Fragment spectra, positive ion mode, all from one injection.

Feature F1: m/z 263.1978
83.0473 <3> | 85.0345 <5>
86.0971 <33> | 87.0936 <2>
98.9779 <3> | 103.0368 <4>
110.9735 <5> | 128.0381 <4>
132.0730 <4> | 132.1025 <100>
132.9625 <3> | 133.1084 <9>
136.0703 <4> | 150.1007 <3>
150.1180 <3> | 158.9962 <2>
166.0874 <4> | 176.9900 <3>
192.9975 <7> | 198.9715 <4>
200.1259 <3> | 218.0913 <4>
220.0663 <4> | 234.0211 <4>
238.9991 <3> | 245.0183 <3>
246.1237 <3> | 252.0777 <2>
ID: Ion formula C12H27N2O4+; adduct and structure open. Likely class: Carboxylic acids and derivatives. RT 0.6 min.
Assigned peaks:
- m/z 132.1025 C6H14NO2+
- m/z 86.0971 C5H12N+

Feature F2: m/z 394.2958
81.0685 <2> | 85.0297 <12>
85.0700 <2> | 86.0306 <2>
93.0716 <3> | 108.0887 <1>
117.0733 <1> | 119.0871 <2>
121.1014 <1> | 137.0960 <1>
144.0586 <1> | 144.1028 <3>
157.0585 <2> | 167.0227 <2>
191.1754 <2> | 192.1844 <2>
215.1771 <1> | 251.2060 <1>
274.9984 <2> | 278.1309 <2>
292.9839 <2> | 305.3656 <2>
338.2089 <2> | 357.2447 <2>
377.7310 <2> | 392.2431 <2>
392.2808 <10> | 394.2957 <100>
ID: [M+H]+ of CAR 16:3, C23H39NO4 (rule-based lipid annotation). RT 7.4 min.
Assigned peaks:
- m/z 394.2957 C23H40NO4+ (precursor)
- m/z 144.1028 C7H14NO2+
- m/z 144.0586 C10H8O+•
- m/z 137.0960 C9H13O+
- m/z 121.1014 C9H13+
- m/z 85.0297 C4H5O2+

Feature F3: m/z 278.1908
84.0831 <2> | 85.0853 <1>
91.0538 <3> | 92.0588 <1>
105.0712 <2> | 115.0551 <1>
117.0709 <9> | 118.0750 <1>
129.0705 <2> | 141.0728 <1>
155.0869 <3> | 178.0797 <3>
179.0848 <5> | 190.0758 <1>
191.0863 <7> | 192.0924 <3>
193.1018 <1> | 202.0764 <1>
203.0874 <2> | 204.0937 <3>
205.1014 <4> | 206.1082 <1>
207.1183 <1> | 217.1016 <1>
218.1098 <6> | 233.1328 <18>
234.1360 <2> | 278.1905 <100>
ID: Ion formula C20H24N+; adduct and structure open. Likely class: Dibenzocycloheptenes. RT 5.7 min.
Assigned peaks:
- m/z 278.1905 C20H24N+ (precursor)
- m/z 233.1328 C18H17+ loss of C2H7N
- m/z 218.1098 C17H14+•
- m/z 207.1183 C16H15+ loss of C4H9N
- m/z 205.1014 C16H13+ loss of C4H11N
- m/z 204.0937 C16H12+•
- m/z 193.1018 C15H13+ loss of C5H11N
- m/z 191.0863 C15H11+ loss of C5H13N
- m/z 155.0869 C12H11+
- m/z 129.0705 C10H9+
- m/z 117.0709 C9H9+
- m/z 115.0551 C9H7+
- m/z 105.0712 C8H9+
- m/z 91.0538 C7H7+

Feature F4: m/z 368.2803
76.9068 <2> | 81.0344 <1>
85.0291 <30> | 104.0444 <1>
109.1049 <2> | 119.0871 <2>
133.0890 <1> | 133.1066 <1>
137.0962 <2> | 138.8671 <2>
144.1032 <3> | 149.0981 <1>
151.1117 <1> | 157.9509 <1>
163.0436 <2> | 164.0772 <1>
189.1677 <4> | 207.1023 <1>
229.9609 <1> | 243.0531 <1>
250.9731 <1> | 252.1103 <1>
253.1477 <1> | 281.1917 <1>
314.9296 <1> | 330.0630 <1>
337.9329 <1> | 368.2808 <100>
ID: Ion formula C21H38NO4+; adduct and structure open. Likely class: Fatty Acyls. RT 6.9 min.
Assigned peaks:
- m/z 368.2808 C21H38NO4+ (precursor)
- m/z 151.1117 C10H15O+
- m/z 144.1032 C7H14NO2+
- m/z 137.0962 C9H13O+
- m/z 85.0291 C4H5O2+
- m/z 81.0344 C5H5O+

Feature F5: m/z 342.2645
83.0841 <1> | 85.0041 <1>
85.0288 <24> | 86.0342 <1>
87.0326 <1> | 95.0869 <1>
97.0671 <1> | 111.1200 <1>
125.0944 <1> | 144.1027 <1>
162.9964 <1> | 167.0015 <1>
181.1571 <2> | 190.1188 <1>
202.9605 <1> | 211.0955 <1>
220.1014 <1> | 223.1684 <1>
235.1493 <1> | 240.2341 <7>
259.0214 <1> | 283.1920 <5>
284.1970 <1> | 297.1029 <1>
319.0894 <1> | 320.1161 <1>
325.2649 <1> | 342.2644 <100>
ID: acylcarnitine; CAR 12:1; C19H35NO4; [M+H]+. RT 6.5 min.
Assigned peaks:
- m/z 342.2644 C19H36NO4+ (precursor)
- m/z 283.1920 C16H27O4+ loss of C3H9N
- m/z 240.2341 C15H30NO+
- m/z 85.0288 C4H5O2+

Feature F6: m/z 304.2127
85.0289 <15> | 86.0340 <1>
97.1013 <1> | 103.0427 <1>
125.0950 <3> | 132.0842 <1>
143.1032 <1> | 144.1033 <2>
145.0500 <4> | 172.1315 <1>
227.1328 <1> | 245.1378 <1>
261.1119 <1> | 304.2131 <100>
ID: acylcarnitine; CAR 8:0;O; C15H29NO5; [M+H]+. RT 4.0 min.
Assigned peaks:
- m/z 304.2131 C15H30NO5+ (precursor)
- m/z 245.1378 C12H21O5+ loss of C3H9N
- m/z 145.0500 C6H9O4+
- m/z 144.1033 C7H14NO2+
- m/z 85.0289 C4H5O2+

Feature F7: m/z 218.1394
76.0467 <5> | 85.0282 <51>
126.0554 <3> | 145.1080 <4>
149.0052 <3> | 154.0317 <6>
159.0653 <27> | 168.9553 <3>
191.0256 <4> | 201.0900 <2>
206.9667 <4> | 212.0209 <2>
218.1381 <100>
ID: Ion formula C10H20NO4+; adduct and structure open. RT 0.7 min.
Assigned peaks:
- m/z 218.1381 C10H20NO4+ (precursor)
- m/z 159.0653 C7H11O4+ loss of C3H9N
- m/z 85.0282 C4H5O2+

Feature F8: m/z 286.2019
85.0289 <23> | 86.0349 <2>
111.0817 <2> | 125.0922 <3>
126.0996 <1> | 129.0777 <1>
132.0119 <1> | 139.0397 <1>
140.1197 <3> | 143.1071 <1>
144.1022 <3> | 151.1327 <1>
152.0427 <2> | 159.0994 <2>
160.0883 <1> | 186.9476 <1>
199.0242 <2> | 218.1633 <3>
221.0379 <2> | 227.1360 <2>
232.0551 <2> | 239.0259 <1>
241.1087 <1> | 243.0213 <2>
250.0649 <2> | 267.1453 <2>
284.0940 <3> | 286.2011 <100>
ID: Ion formula C15H28NO4+; adduct and structure open. Likely class: Fatty Acyls. RT 4.6 min.
Assigned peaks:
- m/z 286.2011 C15H28NO4+ (precursor)
- m/z 144.1022 C7H14NO2+
- m/z 143.1071 C8H15O2+
- m/z 139.0397 C7H7O3+
- m/z 111.0817 C7H11O+
- m/z 85.0289 C4H5O2+

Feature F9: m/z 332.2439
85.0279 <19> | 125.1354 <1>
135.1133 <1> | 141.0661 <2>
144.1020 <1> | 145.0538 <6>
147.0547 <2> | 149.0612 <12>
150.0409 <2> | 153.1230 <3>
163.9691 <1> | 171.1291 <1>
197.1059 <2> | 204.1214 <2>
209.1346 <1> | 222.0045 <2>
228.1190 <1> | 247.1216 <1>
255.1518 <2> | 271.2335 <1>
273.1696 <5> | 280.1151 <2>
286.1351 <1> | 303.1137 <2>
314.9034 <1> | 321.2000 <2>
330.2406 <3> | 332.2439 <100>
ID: [M+H]+ of CAR 10:0;O, C17H33NO5 (rule-based lipid annotation). RT 5.2 min.
Assigned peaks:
- m/z 332.2439 C17H34NO5+ (precursor)
- m/z 273.1696 C14H25O5+ loss of C3H9N
- m/z 150.0409 C4H8NO5+
- m/z 149.0612 C9H9O2+
- m/z 144.1020 C7H14NO2+
- m/z 85.0279 C4H5O2+

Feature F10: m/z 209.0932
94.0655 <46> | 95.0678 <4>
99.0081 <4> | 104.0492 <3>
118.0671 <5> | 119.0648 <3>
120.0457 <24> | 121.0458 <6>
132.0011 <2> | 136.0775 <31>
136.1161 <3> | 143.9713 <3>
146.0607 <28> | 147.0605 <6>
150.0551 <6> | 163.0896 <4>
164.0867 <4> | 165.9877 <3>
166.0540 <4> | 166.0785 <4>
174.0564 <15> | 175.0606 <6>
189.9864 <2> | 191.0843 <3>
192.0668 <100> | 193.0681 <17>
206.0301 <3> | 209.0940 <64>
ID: C10H12N2O3, seen as [M+H]+; assigned to Kynurenine, Nc1ccccc1C(=O)CC(N)C(=O)O. Likely class: Organooxygen compounds. RT 0.9 min.
Assigned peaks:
- m/z 209.0940 C10H13N2O3+ (precursor)
- m/z 192.0668 C10H10NO3+ loss of NH3
- m/z 174.0564 C10H8NO2+ loss of H2O + NH3
- m/z 150.0551 C8H8NO2+ loss of C2H5NO
- m/z 146.0607 C9H8NO+ loss of CH5NO2
- m/z 120.0457 C7H6NO+ (*C(=O)c1ccccc1N)
- m/z 94.0655 C6H8N+ (*c1ccccc1N)
Ranked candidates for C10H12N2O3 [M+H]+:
- Kynurenine, Nc1ccccc1C(=O)CC(N)C(=O)O, p=95%
- none of these, p=5%

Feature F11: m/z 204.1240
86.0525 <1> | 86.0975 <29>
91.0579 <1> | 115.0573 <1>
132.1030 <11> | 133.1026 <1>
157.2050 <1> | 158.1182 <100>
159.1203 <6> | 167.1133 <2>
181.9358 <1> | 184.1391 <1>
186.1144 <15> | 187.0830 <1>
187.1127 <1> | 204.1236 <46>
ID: Ion formula C9H18NO4+; adduct and structure open. Likely class: Carboxylic acids and derivatives. RT 3.7 min.
Assigned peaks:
- m/z 204.1236 C9H18NO4+ (precursor)
- m/z 186.1144 C9H16NO3+ loss of H2O
- m/z 158.1182 C8H16NO2+ loss of CH2O2
- m/z 132.1030 C6H14NO2+ loss of C3H4O2
- m/z 86.0975 C5H12N+

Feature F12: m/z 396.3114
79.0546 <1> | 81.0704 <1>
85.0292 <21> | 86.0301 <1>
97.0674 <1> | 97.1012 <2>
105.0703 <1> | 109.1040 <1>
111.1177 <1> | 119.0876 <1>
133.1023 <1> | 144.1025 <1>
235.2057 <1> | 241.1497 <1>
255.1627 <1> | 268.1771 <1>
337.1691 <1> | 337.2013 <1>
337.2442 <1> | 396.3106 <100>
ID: Ion formula C23H42NO4+; adduct and structure open. Likely class: Fatty Acyls. RT 7.6 min.
Assigned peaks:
- m/z 396.3106 C23H42NO4+ (precursor)
- m/z 144.1025 C7H14NO2+
- m/z 133.1023 C10H13+
- m/z 105.0703 C8H9+
- m/z 97.1012 C7H13+
- m/z 85.0292 C4H5O2+

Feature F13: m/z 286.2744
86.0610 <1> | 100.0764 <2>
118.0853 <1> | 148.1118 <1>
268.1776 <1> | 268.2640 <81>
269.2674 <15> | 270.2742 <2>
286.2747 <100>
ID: Likely formula C17H35NO2 ([M+H]+, ion C17H36NO2+). RT 7.1 min.
Assigned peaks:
- m/z 286.2747 C17H36NO2+ (precursor)
- m/z 268.2640 C17H34NO+ loss of H2O

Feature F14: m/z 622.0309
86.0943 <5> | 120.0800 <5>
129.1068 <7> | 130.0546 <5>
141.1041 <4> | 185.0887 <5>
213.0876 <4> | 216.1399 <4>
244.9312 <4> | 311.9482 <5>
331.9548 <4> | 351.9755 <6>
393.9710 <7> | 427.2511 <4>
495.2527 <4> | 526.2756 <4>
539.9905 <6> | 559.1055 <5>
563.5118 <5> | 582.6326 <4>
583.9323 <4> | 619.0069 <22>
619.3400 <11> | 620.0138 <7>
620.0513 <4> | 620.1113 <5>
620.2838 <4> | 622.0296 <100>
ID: Unassigned. RT 4.0 min.

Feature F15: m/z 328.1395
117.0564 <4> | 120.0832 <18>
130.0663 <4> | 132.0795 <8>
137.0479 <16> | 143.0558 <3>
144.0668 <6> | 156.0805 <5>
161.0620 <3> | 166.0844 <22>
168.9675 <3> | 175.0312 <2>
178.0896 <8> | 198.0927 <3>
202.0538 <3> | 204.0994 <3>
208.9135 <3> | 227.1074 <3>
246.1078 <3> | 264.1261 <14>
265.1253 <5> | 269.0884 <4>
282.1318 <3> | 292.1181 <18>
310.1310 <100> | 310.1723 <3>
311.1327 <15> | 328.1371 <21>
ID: Likely formula C15H21NO7 ([M+H]+, ion C15H22NO7+). Likely class: Carboxylic acids and derivatives. RT 0.8 min.
Assigned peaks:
- m/z 328.1371 C15H22NO7+ (precursor)
- m/z 310.1310 C15H20NO6+ loss of H2O
- m/z 292.1181 C15H18NO5+ loss of 2 H2O
- m/z 156.0805 C11H10N+
- m/z 144.0668 C6H10NO3+
- m/z 137.0479 C7H7NO2+•

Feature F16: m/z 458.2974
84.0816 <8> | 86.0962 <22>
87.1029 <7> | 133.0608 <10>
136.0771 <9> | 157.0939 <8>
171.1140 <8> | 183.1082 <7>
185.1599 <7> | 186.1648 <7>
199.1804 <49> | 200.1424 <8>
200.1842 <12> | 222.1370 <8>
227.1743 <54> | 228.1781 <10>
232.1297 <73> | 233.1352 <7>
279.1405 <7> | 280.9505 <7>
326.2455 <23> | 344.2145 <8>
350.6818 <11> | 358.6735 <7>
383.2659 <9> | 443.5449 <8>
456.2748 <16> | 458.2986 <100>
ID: Likely formula C21H39N5O6 ([M+H]+, ion C21H40N5O6+). Likely class: Polypeptides. RT 3.5 min.
Assigned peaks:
- m/z 458.2986 C21H40N5O6+ (precursor)
- m/z 383.2659 C19H35N4O4+ loss of C2H5NO2
- m/z 326.2455 C17H32N3O3+
- m/z 232.1297 C9H18N3O4+
- m/z 199.1804 C11H23N2O+
- m/z 171.1140 C8H15N2O2+
- m/z 136.0771 C8H10NO+
- m/z 133.0608 C4H9N2O3+
- m/z 86.0962 C5H12N+
- m/z 84.0816 C5H10N+

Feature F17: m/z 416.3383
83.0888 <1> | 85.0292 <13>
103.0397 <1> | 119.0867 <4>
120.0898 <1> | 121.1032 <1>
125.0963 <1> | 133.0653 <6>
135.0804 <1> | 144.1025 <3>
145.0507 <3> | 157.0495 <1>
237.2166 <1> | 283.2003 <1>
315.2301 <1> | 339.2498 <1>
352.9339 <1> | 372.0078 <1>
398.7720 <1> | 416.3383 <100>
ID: CAR 16:0;O, C23H45NO5, [M+H]+; acylcarnitine by its class-specific fragments. RT 7.7 min.
Assigned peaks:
- m/z 416.3383 C23H46NO5+ (precursor)
- m/z 157.0495 C7H9O4+
- m/z 145.0507 C6H9O4+
- m/z 144.1025 C7H14NO2+
- m/z 135.0804 C9H11O+
- m/z 133.0653 C9H9O+
- m/z 125.0963 C8H13O+
- m/z 119.0867 C9H11+
- m/z 103.0397 C4H7O3+
- m/z 85.0292 C4H5O2+

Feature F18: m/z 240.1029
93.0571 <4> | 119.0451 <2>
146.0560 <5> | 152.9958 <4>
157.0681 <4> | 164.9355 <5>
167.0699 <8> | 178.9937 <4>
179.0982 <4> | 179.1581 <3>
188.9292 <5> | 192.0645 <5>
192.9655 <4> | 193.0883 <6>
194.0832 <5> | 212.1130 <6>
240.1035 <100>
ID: Not annotated. RT 1.1 min.

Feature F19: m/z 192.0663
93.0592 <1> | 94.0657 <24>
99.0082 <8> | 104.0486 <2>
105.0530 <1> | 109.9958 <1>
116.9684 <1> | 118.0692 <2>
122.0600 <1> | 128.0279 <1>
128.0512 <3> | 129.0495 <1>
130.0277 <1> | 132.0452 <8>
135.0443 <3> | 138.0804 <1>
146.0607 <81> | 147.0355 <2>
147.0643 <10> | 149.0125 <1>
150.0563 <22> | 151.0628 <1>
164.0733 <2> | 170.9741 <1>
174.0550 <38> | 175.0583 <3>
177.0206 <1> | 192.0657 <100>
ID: Likely formula C10H9NO3 ([M+H]+, ion C10H10NO3+). RT 4.4 min.
Assigned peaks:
- m/z 192.0657 C10H10NO3+ (precursor)
- m/z 174.0550 C10H8NO2+ loss of H2O
- m/z 150.0563 C8H8NO2+ loss of C2H2O
- m/z 146.0607 C9H8NO+ loss of CH2O2
- m/z 132.0452 C8H6NO+ loss of C2H4O2
- m/z 99.0082 C4H3O3+ loss of C6H7N
- m/z 94.0657 C6H8N+ loss of C4H2O3

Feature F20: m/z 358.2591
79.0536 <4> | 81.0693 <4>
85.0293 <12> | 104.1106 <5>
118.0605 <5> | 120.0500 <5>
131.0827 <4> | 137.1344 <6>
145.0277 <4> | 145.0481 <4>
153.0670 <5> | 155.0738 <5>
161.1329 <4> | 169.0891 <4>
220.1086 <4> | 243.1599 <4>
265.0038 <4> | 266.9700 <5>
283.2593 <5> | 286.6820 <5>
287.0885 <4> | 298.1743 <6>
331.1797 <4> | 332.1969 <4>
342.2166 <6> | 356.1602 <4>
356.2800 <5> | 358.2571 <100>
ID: Level 3: CAR 12:1;O | C19H35NO5 | [M+H]+. RT 5.7 min.
Assigned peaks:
- m/z 358.2571 C19H36NO5+ (precursor)
- m/z 243.1599 C13H23O4+
- m/z 169.0891 C12H11N+•
- m/z 161.1329 C12H17+
- m/z 155.0738 C11H9N+•
- m/z 85.0293 C4H5O2+
- m/z 81.0693 C6H9+
- m/z 79.0536 C6H7+

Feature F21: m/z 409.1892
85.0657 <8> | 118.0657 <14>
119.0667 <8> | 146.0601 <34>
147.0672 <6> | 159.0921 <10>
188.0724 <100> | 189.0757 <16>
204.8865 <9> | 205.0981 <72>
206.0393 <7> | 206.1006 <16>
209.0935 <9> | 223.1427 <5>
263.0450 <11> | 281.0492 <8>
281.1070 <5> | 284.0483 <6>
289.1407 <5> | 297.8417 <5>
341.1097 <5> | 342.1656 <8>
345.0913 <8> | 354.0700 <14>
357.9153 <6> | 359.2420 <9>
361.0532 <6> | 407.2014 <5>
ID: Ion formula C22H25N4O4+; adduct and structure open. Likely class: Indoles and derivatives. RT 1.9 min.
Assigned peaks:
- m/z 281.1070 C20H13N2+
- m/z 209.0935 C10H13N2O3+
- m/z 205.0981 C11H13N2O2+
- m/z 188.0724 C11H10NO2+
- m/z 159.0921 C10H11N2+
- m/z 147.0672 C7H7N4+
- m/z 146.0601 C9H8NO+
- m/z 118.0657 C8H8N+
- m/z 85.0657 C5H9O+

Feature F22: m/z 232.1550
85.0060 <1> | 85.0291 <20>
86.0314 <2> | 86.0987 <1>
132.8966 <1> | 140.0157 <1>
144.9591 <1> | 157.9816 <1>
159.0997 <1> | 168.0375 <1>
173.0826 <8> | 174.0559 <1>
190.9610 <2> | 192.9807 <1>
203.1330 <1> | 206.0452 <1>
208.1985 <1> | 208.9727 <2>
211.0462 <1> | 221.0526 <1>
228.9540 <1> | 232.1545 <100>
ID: Ion formula C11H22NO4+; adduct and structure open. Likely class: Fatty Acyls. RT 1.3 min.
Assigned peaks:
- m/z 232.1545 C11H22NO4+ (precursor)
- m/z 173.0826 C8H13O4+ loss of C3H9N
- m/z 85.0291 C4H5O2+

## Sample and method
Organism: Mus musculus
MS platform: maXis
This injection: treatment: saline, Streptococcus; material: placenta
Study: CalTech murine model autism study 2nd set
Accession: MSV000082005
